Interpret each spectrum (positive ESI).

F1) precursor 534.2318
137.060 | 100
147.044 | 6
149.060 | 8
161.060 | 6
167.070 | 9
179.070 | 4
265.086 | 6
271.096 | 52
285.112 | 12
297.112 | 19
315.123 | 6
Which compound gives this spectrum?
Likely formula C27H32O10 ([M+NH4]+, ion C27H36NO10+). Likely class: Dibenzylbutane lignans. Estimated probability 0.98. It comes off at 7.9 min.
Assigned peaks: 137.060 C8H9O2+; 147.044 C9H7O2+; 149.060 C9H9O2+; 161.060 C10H9O2+; 167.070 C9H11O3+; 179.070 C10H11O3+; 265.086 C17H13O3+; 271.096 C16H15O4+; 285.112 C17H17O4+; 297.112 C18H17O4+; 315.123 C18H19O5+
Possible structures for C27H32O10 [M+NH4]+ (probability): 0.44 COc1cc(C(O)C(CO)Oc2ccc(C(O)C(CO)c3ccc(O)c(OC)c3)cc2OC)ccc1O; 0.06 COc1cc(C(O)C(CO)Oc2ccc(C(O)C(CO)Oc3ccccc3OC)cc2OC)ccc1O; 0.50 something else

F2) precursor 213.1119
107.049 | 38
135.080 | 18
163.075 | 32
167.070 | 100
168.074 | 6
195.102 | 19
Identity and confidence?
Ion formula C11H17O4+; adduct and structure open. Likely class: Phenols. Estimated probability 1.00. It comes off at 7.9 min.
Assigned peaks: 107.049 C7H7O+ loss of C4H10O3; 135.080 C9H11O+ loss of C2H6O3; 163.075 C10H11O2+ loss of CH6O2; 167.070 C9H11O3+ loss of C2H6O; 195.102 C11H15O3+ loss of H2O

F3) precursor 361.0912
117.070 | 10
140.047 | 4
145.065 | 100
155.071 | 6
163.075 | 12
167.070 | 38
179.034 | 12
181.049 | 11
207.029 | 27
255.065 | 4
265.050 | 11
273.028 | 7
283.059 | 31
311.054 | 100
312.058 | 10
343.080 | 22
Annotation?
Ion formula C18H17O8+; adduct and structure open. Estimated probability 0.96. It comes off at 7.9 min.
Assigned peaks: 117.070 C9H9+; 145.065 C10H9O+; 155.071 C8H11O3+; 163.075 C10H11O2+ loss of C8H6O6; 167.070 C9H11O3+ loss of C9H6O5; 179.034 C9H7O4+ loss of C9H10O4; 181.049 C9H9O4+ loss of C9H8O4; 207.029 C10H7O5+ loss of C8H10O3; 255.065 C15H11O4+ loss of C3H6O4; 265.050 C16H9O4+ loss of C2H8O4; 283.059 C16H11O5+ loss of C2H6O3; 311.054 C17H11O6+ loss of CH6O2; 343.080 C18H15O7+ loss of H2O

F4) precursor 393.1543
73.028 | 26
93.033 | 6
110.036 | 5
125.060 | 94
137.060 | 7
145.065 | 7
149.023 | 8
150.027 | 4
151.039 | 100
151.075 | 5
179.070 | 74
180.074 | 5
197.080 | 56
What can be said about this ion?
Ion formula C20H25O8+; adduct and structure open. Likely class: Organooxygen compounds. Estimated probability 1.00. It comes off at 7.9 min.
Assigned peaks: 73.028 C3H5O2+; 93.033 C6H5O+; 125.060 C7H9O2+; 137.060 C8H9O2+; 145.065 C10H9O+; 149.023 C8H5O3+; 151.039 C8H7O3+; 151.075 C9H11O2+; 179.070 C10H11O3+; 197.080 C10H13O4+ loss of C10H12O4

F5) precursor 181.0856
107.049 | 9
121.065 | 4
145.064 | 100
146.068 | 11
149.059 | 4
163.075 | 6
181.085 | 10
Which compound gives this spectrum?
Likely formula C10H12O3 ([M+H]+, ion C10H13O3+). Estimated probability 0.95. It comes off at 7.9 min.
Assigned peaks: 107.049 C7H7O+ loss of C3H6O2; 121.065 C8H9O+ loss of C2H4O2; 145.064 C10H9O+ loss of 2 H2O; 149.059 C9H9O2+ loss of CH4O; 163.075 C10H11O2+ loss of H2O; 181.085 C10H13O3+ precursor

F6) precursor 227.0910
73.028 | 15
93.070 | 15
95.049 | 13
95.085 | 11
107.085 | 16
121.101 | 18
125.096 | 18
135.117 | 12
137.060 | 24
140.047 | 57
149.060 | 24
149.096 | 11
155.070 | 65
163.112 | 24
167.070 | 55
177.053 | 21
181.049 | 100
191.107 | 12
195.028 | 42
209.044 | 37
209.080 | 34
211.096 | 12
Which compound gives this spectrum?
Likely formula C11H14O5 ([M+H]+, ion C11H15O5+). Likely class: Organooxygen compounds. Estimated probability 0.95. It comes off at 7.9 min.
Assigned peaks: 73.028 C3H5O2+ loss of C8H10O3; 93.070 C7H9+ loss of C4H6O5; 95.049 C6H7O+ loss of C5H8O4; 95.085 C7H11+ loss of C4H4O5; 107.085 C8H11+ loss of C3H4O5; 121.101 C9H13+ loss of C2H2O5; 125.096 C8H13O+ loss of C3H2O4; 137.060 C8H9O2+ loss of C3H6O3; 140.047 C7H8O3+•; 149.060 C9H9O2+ loss of C2H6O3; 149.096 C10H13O+ loss of CH2O4; 155.070 C8H11O3+ loss of C3H4O2; 167.070 C9H11O3+ loss of C2H4O2; 181.049 C9H9O4+ loss of C2H6O; 209.080 C11H13O4+ loss of H2O
Possible structures for C11H14O5 [M+H]+ (probability): 0.19 COc1cc(C(=O)CCO)cc(OC)c1O; 0.81 something else

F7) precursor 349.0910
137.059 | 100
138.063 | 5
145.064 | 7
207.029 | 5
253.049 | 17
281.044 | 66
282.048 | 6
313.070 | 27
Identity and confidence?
Likely formula C17H16O8 ([M+H]+, ion C17H17O8+). Estimated probability 0.97. It comes off at 7.9 min.
Assigned peaks: 137.059 C8H9O2+; 145.064 C10H9O+; 207.029 C10H7O5+ loss of C7H10O3; 253.049 C15H9O4+ loss of C2H8O4; 281.044 C16H9O5+ loss of CH8O3; 313.070 C17H13O6+ loss of 2 H2O

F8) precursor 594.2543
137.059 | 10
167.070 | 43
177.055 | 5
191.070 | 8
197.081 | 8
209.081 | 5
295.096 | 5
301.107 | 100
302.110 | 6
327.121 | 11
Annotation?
Likely formula C29H36O12 ([M+NH4]+, ion C29H40NO12+). Estimated probability 0.98. It comes off at 8.0 min.
Assigned peaks: 137.059 C8H9O2+; 167.070 C9H11O3+; 177.055 C10H9O3+; 191.070 C11H11O3+; 197.081 C10H13O4+; 209.081 C11H13O4+; 295.096 C18H15O4+; 301.107 C17H17O5+

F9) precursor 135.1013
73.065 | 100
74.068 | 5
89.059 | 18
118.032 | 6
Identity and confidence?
Ion formula C6H15O3+; adduct and structure open. Likely class: Organooxygen compounds. Estimated probability 1.00. It comes off at 8.0 min.
Assigned peaks: 73.065 C4H9O+ loss of C2H6O2; 89.059 C4H9O2+ loss of C2H6O

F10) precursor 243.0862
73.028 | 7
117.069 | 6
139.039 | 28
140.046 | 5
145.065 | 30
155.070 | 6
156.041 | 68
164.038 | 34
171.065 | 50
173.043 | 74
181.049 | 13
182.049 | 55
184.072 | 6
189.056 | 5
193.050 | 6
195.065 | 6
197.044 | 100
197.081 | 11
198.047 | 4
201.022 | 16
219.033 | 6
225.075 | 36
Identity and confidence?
Likely formula C11H14O6 ([M+H]+, ion C11H15O6+). Likely class: Organooxygen compounds. Estimated probability 0.93. It comes off at 8.0 min.
Assigned peaks: 73.028 C3H5O2+ loss of C8H10O4; 117.069 C9H9+ loss of C2H6O6; 139.039 C7H7O3+ loss of C4H8O3; 145.065 C10H9O+ loss of CH6O5; 155.070 C8H11O3+ loss of C3H4O3; 156.041 C7H8O4+•; 171.065 C8H11O4+ loss of C3H4O2; 181.049 C9H9O4+ loss of C2H6O2; 193.050 C10H9O4+ loss of CH6O2; 195.065 C10H11O4+ loss of CH4O2; 197.044 C9H9O5+ loss of C2H6O; 197.081 C10H13O4+ loss of CH2O2; 225.075 C11H13O5+ loss of H2O

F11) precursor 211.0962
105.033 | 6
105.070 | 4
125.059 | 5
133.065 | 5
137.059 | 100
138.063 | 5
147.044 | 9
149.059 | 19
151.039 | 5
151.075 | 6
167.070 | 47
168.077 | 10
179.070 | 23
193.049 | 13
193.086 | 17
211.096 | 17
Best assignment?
Ion formula C11H15O4+; adduct and structure open. Estimated probability 1.00. It comes off at 8.0 min.
Assigned peaks: 105.033 C7H5O+ loss of C4H10O3; 105.070 C8H9+ loss of C3H6O4; 125.059 C7H9O2+ loss of C4H6O2; 133.065 C9H9O+ loss of C2H6O3; 137.059 C8H9O2+ loss of C3H6O2; 147.044 C9H7O2+ loss of C2H8O2; 149.059 C9H9O2+ loss of C2H6O2; 151.039 C8H7O3+ loss of C3H8O; 151.075 C9H11O2+ loss of C2H4O2; 167.070 C9H11O3+ loss of C2H4O; 179.070 C10H11O3+ loss of CH4O; 193.086 C11H13O3+ loss of H2O; 211.096 C11H15O4+ precursor

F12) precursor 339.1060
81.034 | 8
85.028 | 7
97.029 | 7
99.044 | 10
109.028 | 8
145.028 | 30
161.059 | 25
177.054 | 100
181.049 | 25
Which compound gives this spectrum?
Ion formula C16H19O8+; adduct and structure open. Estimated probability 0.98. It comes off at 8.0 min.
Assigned peaks: 81.034 C5H5O+; 85.028 C4H5O2+; 97.029 C5H5O2+; 99.044 C5H7O2+; 109.028 C6H5O2+; 145.028 C9H5O2+ loss of C7H14O6; 161.059 C10H9O2+ loss of C6H10O6; 177.054 C10H9O3+ loss of C6H10O5; 181.049 C9H9O4+ loss of C7H10O4

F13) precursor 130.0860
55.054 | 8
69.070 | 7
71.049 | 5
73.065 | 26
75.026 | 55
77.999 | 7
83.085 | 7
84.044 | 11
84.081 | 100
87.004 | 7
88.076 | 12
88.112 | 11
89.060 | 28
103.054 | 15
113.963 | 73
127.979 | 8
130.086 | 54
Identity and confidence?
Likely formula C6H11NO2 ([M+H]+, ion C6H12NO2+). Estimated probability 0.97. It comes off at 8.0 min.
Assigned peaks: 55.054 C4H7+ loss of C2H5NO2; 69.070 C5H9+ loss of CH3NO2; 71.049 C4H7O+ loss of C2H5NO; 73.065 C4H9O+ loss of C2H3NO; 84.044 C4H6NO+ loss of C2H6O; 84.081 C5H10N+ loss of CH2O2; 88.076 C4H10NO+ loss of C2H2O; 89.060 C4H9O2+ loss of C2H3N; 130.086 C6H12NO2+ precursor
Possible structures for C6H11NO2 [M+H]+ (probability): 0.11 Pipecolic acid, O=C(O)C1CCCCN1; 0.04 cycloleucine, NC1(C(=O)O)CCCC1; 0.85 something else

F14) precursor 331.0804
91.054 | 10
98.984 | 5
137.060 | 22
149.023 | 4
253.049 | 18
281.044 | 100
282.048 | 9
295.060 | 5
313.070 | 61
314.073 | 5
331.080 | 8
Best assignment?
Ion formula C17H15O7+; adduct and structure open. Estimated probability 1.00. It comes off at 8.1 min.
Assigned peaks: 91.054 C7H7+; 137.060 C8H9O2+ loss of C9H6O5; 149.023 C8H5O3+ loss of C9H10O4; 253.049 C15H9O4+ loss of C2H6O3; 281.044 C16H9O5+ loss of CH6O2; 295.060 C17H11O5+ loss of 2 H2O; 313.070 C17H13O6+ loss of H2O; 331.080 C17H15O7+ precursor

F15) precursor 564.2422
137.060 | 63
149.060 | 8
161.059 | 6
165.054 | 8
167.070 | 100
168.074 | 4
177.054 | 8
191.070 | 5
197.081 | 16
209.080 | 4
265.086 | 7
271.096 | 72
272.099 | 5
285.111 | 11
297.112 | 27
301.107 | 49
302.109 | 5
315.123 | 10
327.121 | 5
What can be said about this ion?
Likely formula C28H34O11 ([M+NH4]+, ion C28H38NO11+). Estimated probability 0.98. It comes off at 8.1 min.
Assigned peaks: 137.060 C8H9O2+; 149.060 C9H9O2+; 161.059 C10H9O2+; 165.054 C9H9O3+; 167.070 C9H11O3+; 177.054 C10H9O3+; 191.070 C11H11O3+; 197.081 C10H13O4+; 209.080 C11H13O4+; 265.086 C17H13O3+; 271.096 C16H15O4+; 285.111 C17H17O4+; 297.112 C18H17O4+; 301.107 C17H17O5+; 315.123 C18H19O5+; 327.121 C19H19O5+

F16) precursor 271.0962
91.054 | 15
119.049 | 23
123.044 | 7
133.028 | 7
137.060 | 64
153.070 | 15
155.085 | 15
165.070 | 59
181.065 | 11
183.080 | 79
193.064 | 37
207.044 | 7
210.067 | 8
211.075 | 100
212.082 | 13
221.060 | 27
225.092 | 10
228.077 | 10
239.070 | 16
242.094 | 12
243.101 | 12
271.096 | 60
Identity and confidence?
Ion formula C16H15O4+; adduct and structure open. Likely class: Stilbenes. Possibly formed in the source. Estimated probability 1.00. It comes off at 8.1 min.
Assigned peaks: 91.054 C7H7+ loss of C9H8O4; 119.049 C8H7O+ loss of C8H8O3; 123.044 C7H7O2+ loss of C9H8O2; 133.028 C8H5O2+ loss of C8H10O2; 137.060 C8H9O2+ loss of C8H6O2; 153.070 C12H9+ loss of C4H6O4; 155.085 C12H11+ loss of C4H4O4; 165.070 C13H9+ loss of C3H6O4; 181.065 C13H9O+ loss of C3H6O3; 183.080 C13H11O+ loss of C3H4O3; 193.064 C14H9O+ loss of C2H6O3; 211.075 C14H11O2+ loss of C2H4O2; 221.060 C15H9O2+ loss of CH6O2; 225.092 C15H13O2+ loss of CH2O2; 228.077 C14H12O3+•; 239.070 C15H11O3+ loss of CH4O; 242.094 C15H14O3+•; 243.101 C15H15O3+ loss of CO; 271.096 C16H15O4+ precursor

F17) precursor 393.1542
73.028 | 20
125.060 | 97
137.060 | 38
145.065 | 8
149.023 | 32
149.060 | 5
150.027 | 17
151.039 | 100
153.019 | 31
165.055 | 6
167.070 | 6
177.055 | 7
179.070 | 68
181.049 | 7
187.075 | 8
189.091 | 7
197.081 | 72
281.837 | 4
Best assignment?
Ion formula C20H25O8+; adduct and structure open. Likely class: Organooxygen compounds. Estimated probability 1.00. It comes off at 8.1 min.
Assigned peaks: 73.028 C3H5O2+; 125.060 C7H9O2+; 137.060 C8H9O2+; 145.065 C10H9O+; 149.023 C8H5O3+; 149.060 C9H9O2+; 151.039 C8H7O3+; 153.019 C7H5O4+; 165.055 C9H9O3+; 167.070 C9H11O3+; 179.070 C10H11O3+; 181.049 C9H9O4+; 187.075 C12H11O2+; 189.091 C12H13O2+; 197.081 C10H13O4+ loss of C10H12O4

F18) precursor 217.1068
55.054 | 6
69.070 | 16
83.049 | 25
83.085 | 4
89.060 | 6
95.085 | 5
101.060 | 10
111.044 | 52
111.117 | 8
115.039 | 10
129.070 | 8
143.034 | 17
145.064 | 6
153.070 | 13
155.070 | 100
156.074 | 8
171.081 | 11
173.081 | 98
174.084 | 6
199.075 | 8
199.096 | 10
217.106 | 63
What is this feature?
Ion formula C10H17O5+; adduct and structure open. Estimated probability 0.93. It comes off at 8.1 min.
Assigned peaks: 55.054 C4H7+ loss of C6H10O5; 69.070 C5H9+ loss of C5H8O5; 83.049 C5H7O+ loss of C5H10O4; 83.085 C6H11+ loss of C4H6O5; 89.060 C4H9O2+ loss of C6H8O3; 95.085 C7H11+ loss of C3H6O5; 101.060 C5H9O2+ loss of C5H8O3; 111.044 C6H7O2+ loss of C4H10O3; 111.117 C8H15+ loss of C2H2O5; 115.039 C5H7O3+ loss of C5H10O2; 143.034 C6H7O4+ loss of C4H10O; 145.064 C10H9O+ loss of H8O4; 155.070 C8H11O3+ loss of C2H6O2; 173.081 C8H13O4+ loss of C2H4O; 199.096 C10H15O4+ loss of H2O; 217.106 C10H17O5+ precursor

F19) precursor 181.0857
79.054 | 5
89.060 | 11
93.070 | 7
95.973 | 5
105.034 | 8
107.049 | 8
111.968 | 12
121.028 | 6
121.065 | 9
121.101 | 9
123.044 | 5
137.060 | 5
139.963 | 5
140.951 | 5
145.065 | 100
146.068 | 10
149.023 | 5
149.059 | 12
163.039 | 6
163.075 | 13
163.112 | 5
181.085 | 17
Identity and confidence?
Ion formula C10H13O3+; adduct and structure open. Estimated probability 1.00. It comes off at 8.1 min.
Assigned peaks: 79.054 C6H7+ loss of C4H6O3; 89.060 C4H9O2+ loss of C6H4O; 93.070 C7H9+ loss of C3H4O3; 105.034 C7H5O+ loss of C3H8O2; 107.049 C7H7O+ loss of C3H6O2; 121.028 C7H5O2+ loss of C3H8O; 121.065 C8H9O+ loss of C2H4O2; 123.044 C7H7O2+ loss of C3H6O; 137.060 C8H9O2+ loss of C2H4O; 145.065 C10H9O+ loss of 2 H2O; 149.059 C9H9O2+ loss of CH4O; 163.075 C10H11O2+ loss of H2O; 181.085 C10H13O3+ precursor

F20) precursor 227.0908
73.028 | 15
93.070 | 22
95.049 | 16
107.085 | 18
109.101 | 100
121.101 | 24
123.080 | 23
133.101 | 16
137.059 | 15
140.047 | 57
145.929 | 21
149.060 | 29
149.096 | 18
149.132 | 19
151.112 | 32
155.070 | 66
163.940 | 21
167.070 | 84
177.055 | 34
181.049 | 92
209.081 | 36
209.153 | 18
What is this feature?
Likely formula C11H14O5 ([M+H]+, ion C11H15O5+). Likely class: Organooxygen compounds. Estimated probability 0.95. It comes off at 8.1 min.
Assigned peaks: 73.028 C3H5O2+ loss of C8H10O3; 93.070 C7H9+ loss of C4H6O5; 95.049 C6H7O+ loss of C5H8O4; 107.085 C8H11+ loss of C3H4O5; 109.101 C8H13+ loss of C3H2O5; 121.101 C9H13+ loss of C2H2O5; 123.080 C8H11O+ loss of C3H4O4; 137.059 C8H9O2+ loss of C3H6O3; 140.047 C7H8O3+•; 149.060 C9H9O2+ loss of C2H6O3; 149.096 C10H13O+ loss of CH2O4; 155.070 C8H11O3+ loss of C3H4O2; 167.070 C9H11O3+ loss of C2H4O2; 177.055 C10H9O3+ loss of CH6O2; 181.049 C9H9O4+ loss of C2H6O; 209.081 C11H13O4+ loss of H2O
Possible structures for C11H14O5 [M+H]+ (probability): 0.19 COc1cc(C(=O)CCO)cc(OC)c1O; 0.81 something else

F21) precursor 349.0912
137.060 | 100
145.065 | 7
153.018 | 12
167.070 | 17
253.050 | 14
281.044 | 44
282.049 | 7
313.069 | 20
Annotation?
Likely formula C17H16O8 ([M+H]+, ion C17H17O8+). Estimated probability 0.95. It comes off at 8.1 min.
Assigned peaks: 137.060 C8H9O2+; 145.065 C10H9O+; 153.018 C7H5O4+ loss of C10H12O4; 167.070 C9H11O3+ loss of C8H6O5; 253.050 C15H9O4+ loss of C2H8O4; 281.044 C16H9O5+ loss of CH8O3; 313.069 C17H13O6+ loss of 2 H2O

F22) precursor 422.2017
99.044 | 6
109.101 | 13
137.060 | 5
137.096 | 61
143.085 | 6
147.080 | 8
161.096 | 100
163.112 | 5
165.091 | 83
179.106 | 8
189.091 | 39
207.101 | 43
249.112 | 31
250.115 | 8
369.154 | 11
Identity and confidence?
Likely formula C18H28O10 ([M+NH4]+, ion C18H32NO10+). Estimated probability 0.95. It comes off at 8.1 min.
Assigned peaks: 99.044 C5H7O2+; 109.101 C8H13+; 137.060 C8H9O2+; 137.096 C9H13O+; 143.085 C11H11+; 147.080 C10H11O+; 161.096 C11H13O+; 163.112 C11H15O+; 165.091 C10H13O2+; 179.106 C11H15O2+; 189.091 C12H13O2+; 207.101 C12H15O3+; 369.154 C18H25O8+ loss of 2 H2O + NH3
Possible structures for C18H28O10 [M+NH4]+ (probability): 0.06 CC(=CC=CCC(C)C(O)CC(=O)O)C(=O)OC1OC(CO)C(O)C(O)C1O; 0.04 CC(=CC=CCC(C)C(CC(=O)O)OC1OC(CO)C(O)C(O)C1O)C(=O)O; 0.90 something else

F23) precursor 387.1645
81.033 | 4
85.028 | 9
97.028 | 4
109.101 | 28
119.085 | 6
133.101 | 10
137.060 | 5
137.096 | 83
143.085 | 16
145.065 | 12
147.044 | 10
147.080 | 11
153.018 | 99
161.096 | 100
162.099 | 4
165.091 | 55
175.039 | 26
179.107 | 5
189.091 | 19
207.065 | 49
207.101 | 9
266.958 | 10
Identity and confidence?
Ion formula C18H27O9+; adduct and structure open. Estimated probability 1.00. It comes off at 8.2 min.
Assigned peaks: 81.033 C5H5O+; 85.028 C4H5O2+; 97.028 C5H5O2+; 109.101 C8H13+; 119.085 C9H11+; 133.101 C10H13+; 137.060 C8H9O2+; 137.096 C9H13O+; 143.085 C11H11+; 145.065 C10H9O+; 147.044 C9H7O2+; 147.080 C10H11O+; 153.018 C7H5O4+; 161.096 C11H13O+; 165.091 C10H13O2+; 175.039 C10H7O3+; 179.107 C11H15O2+; 189.091 C12H13O2+ loss of C6H14O7; 207.065 C11H11O4+ loss of C7H16O5; 207.101 C12H15O3+ loss of C6H12O6

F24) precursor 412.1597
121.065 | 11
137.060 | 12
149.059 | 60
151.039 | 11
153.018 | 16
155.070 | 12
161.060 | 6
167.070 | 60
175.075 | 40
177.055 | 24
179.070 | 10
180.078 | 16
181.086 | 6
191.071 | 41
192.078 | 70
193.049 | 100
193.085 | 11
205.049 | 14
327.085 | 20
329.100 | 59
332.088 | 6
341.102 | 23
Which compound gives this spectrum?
Likely formula C19H22O9 ([M+NH4]+, ion C19H26NO9+). Estimated probability 0.99. It comes off at 8.2 min.
Assigned peaks: 121.065 C8H9O+; 137.060 C8H9O2+; 149.059 C9H9O2+; 151.039 C8H7O3+; 153.018 C7H5O4+; 155.070 C8H11O3+; 161.060 C10H9O2+; 167.070 C9H11O3+; 175.075 C11H11O2+; 177.055 C10H9O3+; 179.070 C10H11O3+; 180.078 C10H12O3+•; 181.086 C10H13O3+; 191.071 C11H11O3+; 192.078 C11H12O3+•; 193.049 C10H9O4+; 193.085 C11H13O3+; 205.049 C11H9O4+; 341.102 C19H17O6+ loss of H9NO3
Possible structures for C19H22O9 [M+NH4]+ (probability): 0.14 COc1cc(C(=O)O)ccc1OC(CO)C(O)c1cc(OC)c(O)c(OC)c1 (in silico); 0.86 something else

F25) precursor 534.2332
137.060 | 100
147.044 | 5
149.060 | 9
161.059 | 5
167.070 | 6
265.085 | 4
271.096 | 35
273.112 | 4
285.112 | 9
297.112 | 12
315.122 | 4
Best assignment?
Likely formula C27H32O10 ([M+NH4]+, ion C27H36NO10+). Estimated probability 0.98. It comes off at 8.2 min.
Assigned peaks: 137.060 C8H9O2+; 147.044 C9H7O2+; 149.060 C9H9O2+; 161.059 C10H9O2+; 167.070 C9H11O3+; 265.085 C17H13O3+; 271.096 C16H15O4+; 273.112 C16H17O4+; 285.112 C17H17O4+; 297.112 C18H17O4+; 315.122 C18H19O5+
Possible structures for C27H32O10 [M+NH4]+ (probability): 0.44 COc1cc(C(O)C(CO)Oc2ccc(C(O)C(CO)c3ccc(O)c(OC)c3)cc2OC)ccc1O; 0.06 COc1cc(C(O)C(CO)Oc2ccc(C(O)C(CO)Oc3ccccc3OC)cc2OC)ccc1O; 0.50 something else

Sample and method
Listed for the study as a whole: Aspergillaceae sp., Meruliaceae sp.
Instrument: Q Exactive Plus
Study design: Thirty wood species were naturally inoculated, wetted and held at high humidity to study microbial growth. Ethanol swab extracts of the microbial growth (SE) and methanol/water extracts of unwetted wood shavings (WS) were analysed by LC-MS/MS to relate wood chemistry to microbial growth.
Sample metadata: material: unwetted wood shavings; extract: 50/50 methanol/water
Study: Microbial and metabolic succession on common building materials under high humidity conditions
Keywords: metabolomics, built environment, wood
